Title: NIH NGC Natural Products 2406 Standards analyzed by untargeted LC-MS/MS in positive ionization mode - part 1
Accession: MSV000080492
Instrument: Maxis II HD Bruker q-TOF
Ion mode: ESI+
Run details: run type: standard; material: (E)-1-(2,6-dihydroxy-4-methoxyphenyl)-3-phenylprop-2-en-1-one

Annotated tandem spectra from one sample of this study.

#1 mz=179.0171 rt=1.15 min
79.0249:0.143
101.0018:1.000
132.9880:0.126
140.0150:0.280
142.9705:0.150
Composition C4H12NaO2S2+; not identified further. Another ion of the same compound would help confirm this.
Fragment ions: 101.0018: C2H6NaOS+ (C2H6OS lost)

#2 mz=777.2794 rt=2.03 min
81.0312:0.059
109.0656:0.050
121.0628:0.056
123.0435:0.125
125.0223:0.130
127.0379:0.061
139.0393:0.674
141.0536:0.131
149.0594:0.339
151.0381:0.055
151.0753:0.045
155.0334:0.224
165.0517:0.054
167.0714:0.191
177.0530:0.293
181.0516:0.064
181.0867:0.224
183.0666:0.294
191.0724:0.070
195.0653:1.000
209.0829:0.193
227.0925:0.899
Composition C34H49O20+; not identified further.
Fragment ions: 227.0925: C11H15O5+; 209.0829: C11H13O4+; 195.0653: C10H11O4+; 191.0724: C11H11O3+; 183.0666: C9H11O4+; 181.0867: C10H13O3+; 181.0516: C9H9O4+; 177.0530: C10H9O3+; 167.0714: C9H11O3+; 155.0334: C7H7O4+; 151.0753: C9H11O2+; 151.0381: C8H7O3+; 149.0594: C9H9O2+; 141.0536: C7H9O3+; 139.0393: C7H7O3+; 127.0379: C6H7O3+; 125.0223: C6H5O3+; 123.0435: C7H7O2+; 109.0656: C7H9O+

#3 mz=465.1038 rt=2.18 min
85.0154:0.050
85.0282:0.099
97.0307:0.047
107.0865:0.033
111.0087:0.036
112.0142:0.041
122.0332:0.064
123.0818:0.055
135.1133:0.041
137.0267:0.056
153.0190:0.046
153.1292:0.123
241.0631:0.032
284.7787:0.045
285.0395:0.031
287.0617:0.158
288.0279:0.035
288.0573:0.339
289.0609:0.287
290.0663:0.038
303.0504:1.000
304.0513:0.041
Composition C21H21O12+; not identified further. Likely class: Flavonoids.
Fragment ions: 303.0504: C15H11O7+; 153.0190: C7H5O4+; 123.0818: C8H11O+; 85.0282: C4H5O2+

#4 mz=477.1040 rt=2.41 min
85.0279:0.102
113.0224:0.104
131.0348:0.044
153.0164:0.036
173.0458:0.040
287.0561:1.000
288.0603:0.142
Likely formula C22H20O12 ([M+H]+, ion C22H21O12+).
Fragment ions: 287.0561: C15H11O6+; 131.0348: C5H7O4+; 113.0224: C5H5O3+; 85.0279: C4H5O2+
Structure candidates for C22H20O12 [M+H]+, most likely first: O=C(O)CC1OC(Oc2c(-c3ccc(O)cc3)oc3cc(O)cc(O)c3c2=O)C(O)C(O)C1O (0.16); other (0.84)

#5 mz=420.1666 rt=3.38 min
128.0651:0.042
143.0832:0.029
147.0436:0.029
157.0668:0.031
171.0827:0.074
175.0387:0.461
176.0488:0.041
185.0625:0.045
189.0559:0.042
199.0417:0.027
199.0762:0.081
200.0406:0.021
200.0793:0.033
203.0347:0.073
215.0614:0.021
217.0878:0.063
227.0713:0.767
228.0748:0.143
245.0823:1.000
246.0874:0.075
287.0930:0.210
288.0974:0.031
Likely formula C21H22O8 ([M+NH4]+, ion C21H26NO8+). Likely class: Coumarins and derivatives.
Fragment ions: 287.0930: C16H15O5+; 245.0823: C14H13O4+; 227.0713: C14H11O3+; 217.0878: C13H13O3+; 203.0347: C11H7O4+; 199.0762: C13H11O2+; 189.0559: C11H9O3+; 175.0387: C10H7O3+
Structure candidates for C21H22O8 [M+NH4]+, most likely first: CC(=O)OC1C(OC(=O)C2(C)OC2C)c2c(ccc3ccc(=O)oc23)OC1(C)C (0.21); 3'-Epoxyangeloyloxy-4'-acetoxy-3',4'-dihydroseselin, CC(=O)OC1c2c(ccc3ccc(=O)oc23)OC(C)(C)C1OC(=O)C1(C)OC1C (0.06); other (0.73)
